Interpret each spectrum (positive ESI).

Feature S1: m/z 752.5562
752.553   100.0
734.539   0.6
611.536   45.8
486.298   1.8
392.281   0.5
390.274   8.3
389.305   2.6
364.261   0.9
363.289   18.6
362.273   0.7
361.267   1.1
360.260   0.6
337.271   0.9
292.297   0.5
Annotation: C43H79NO7P+; most likely C43H78NO7P as [M+H]+. No structure assigned. Elutes at 7.1 min.
Fragment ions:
752.553 precursor
611.536 C41H71O3+
390.274 C20H41NO4P+
389.305 C25H41O3+
363.289 C23H39O3+

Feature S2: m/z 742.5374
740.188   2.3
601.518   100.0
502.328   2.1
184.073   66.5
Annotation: The ion is C41H77NO8P+. Class: Glycerophospholipids. Elutes at 6.6 min.
Fragment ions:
601.518 C39H69O4+
184.073 C5H15NO4P+

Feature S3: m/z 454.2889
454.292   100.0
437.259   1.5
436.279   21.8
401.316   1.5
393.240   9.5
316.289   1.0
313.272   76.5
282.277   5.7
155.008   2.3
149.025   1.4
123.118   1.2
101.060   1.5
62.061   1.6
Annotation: The ion is C21H45NO7P+. Class: Glycerophospholipids. Elutes at 1.8 min.
Fragment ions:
454.292 precursor
393.240 C19H38O6P+ loss of C2H7NO
313.272 C19H37O3+
282.277 C18H36NO+

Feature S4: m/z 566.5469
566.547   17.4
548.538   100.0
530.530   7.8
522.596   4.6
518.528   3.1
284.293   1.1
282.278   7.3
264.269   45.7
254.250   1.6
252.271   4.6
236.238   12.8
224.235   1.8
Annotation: ceramide; Cer 18:1;O2/18:0; C36H71NO3; [M+H]+. Elutes at 7.5 min.
Fragment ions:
566.547 precursor
548.538 C36H70NO2+ loss of H2O
530.530 C36H68NO+ loss of 2 H2O
282.278 C18H36NO+
264.269 C18H34N+
236.238 C16H30N+

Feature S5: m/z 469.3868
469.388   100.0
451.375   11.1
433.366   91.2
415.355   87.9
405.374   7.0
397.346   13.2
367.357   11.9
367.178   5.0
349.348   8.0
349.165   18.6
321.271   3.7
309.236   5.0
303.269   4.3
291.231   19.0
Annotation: C28H53O5+; most likely C28H52O5 as [M+H]+. No structure assigned. Elutes at 1.5 min.
Fragment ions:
469.388 precursor
451.375 C28H51O4+ loss of H2O
433.366 C28H49O3+ loss of 2 H2O
415.355 C28H47O2+ loss of 3 H2O
405.374 C27H49O2+ loss of CH2O2 + H2O
397.346 C28H45O+ loss of H8O4
367.357 C24H47O2+
349.348 C24H45O+

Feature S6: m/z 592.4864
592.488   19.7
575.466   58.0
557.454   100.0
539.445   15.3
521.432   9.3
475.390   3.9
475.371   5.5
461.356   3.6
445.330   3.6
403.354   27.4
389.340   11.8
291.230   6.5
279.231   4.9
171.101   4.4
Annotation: C36H66NO5+; most likely C36H62O5 as [M+NH4]+. No structure assigned. Elutes at 2.7 min.
Fragment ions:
592.488 precursor
575.466 C36H63O5+ loss of NH3
557.454 C36H61O4+ loss of H2O + NH3
539.445 C36H59O3+ loss of 2 H2O + NH3
521.432 C36H57O2+ loss of H9NO3
403.354 C27H47O2+
389.340 C26H45O2+
291.230 C19H31O2+
279.231 C18H31O2+
171.101 C9H15O3+

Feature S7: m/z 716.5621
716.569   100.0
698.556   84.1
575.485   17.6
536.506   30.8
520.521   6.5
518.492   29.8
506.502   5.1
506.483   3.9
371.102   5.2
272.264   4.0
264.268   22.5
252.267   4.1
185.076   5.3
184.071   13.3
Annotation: C40H78NO9+; most likely C40H77NO9 as [M+H]+. No structure assigned. Elutes at 6.0 min.
Fragment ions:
716.569 precursor
698.556 C40H76NO8+ loss of H2O
575.485 C33H67O7+
536.506 C34H66NO3+
518.492 C34H64NO2+
264.268 C18H34N+
252.267 C17H34N+

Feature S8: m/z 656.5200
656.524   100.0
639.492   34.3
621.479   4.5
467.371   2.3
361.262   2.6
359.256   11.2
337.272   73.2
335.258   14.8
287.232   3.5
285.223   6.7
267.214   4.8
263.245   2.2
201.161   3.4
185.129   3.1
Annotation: diacylglycerol; DG 18:2_20:5; C41H66O5; [M+NH4]+. Elutes at 6.9 min.
Fragment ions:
656.524 precursor
359.256 C23H35O3+
337.272 C21H37O3+
335.258 C21H35O3+
285.223 C20H29O+

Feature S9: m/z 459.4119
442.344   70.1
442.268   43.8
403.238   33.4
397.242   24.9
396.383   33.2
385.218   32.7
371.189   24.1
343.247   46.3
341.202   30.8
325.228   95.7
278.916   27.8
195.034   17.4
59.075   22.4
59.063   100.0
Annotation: Unassigned. Elutes at 3.8 min.

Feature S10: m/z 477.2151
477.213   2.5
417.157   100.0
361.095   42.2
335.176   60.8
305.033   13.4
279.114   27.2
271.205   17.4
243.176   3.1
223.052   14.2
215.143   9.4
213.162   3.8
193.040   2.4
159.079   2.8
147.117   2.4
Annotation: No annotation. Elutes at 4.7 min.

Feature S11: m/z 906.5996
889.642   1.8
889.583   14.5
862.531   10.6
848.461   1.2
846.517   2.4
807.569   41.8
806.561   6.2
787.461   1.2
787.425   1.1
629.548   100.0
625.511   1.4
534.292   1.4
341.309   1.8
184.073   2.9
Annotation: The ion is C47H89NO13P+. Elutes at 6.2 min.
Fragment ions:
889.583 C47H86O13P+ loss of NH3
629.548 C41H73O4+

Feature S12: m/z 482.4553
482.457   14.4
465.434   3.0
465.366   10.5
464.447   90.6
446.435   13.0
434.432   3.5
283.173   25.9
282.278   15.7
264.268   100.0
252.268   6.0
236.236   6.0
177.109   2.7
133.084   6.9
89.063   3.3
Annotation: Head-group and chain ions give ceramide: Cer 18:1;O2/12:0, C30H59NO3, [M+H]+. Double-bond positions are not determined. Elutes at 5.6 min.
Fragment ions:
482.457 precursor
464.447 C30H58NO2+ loss of H2O
446.435 C30H56NO+ loss of 2 H2O
282.278 C18H36NO+
264.268 C18H34N+
252.268 C17H34N+
236.236 C16H30N+

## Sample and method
Method: positive mode
Run type: pooled QC
Data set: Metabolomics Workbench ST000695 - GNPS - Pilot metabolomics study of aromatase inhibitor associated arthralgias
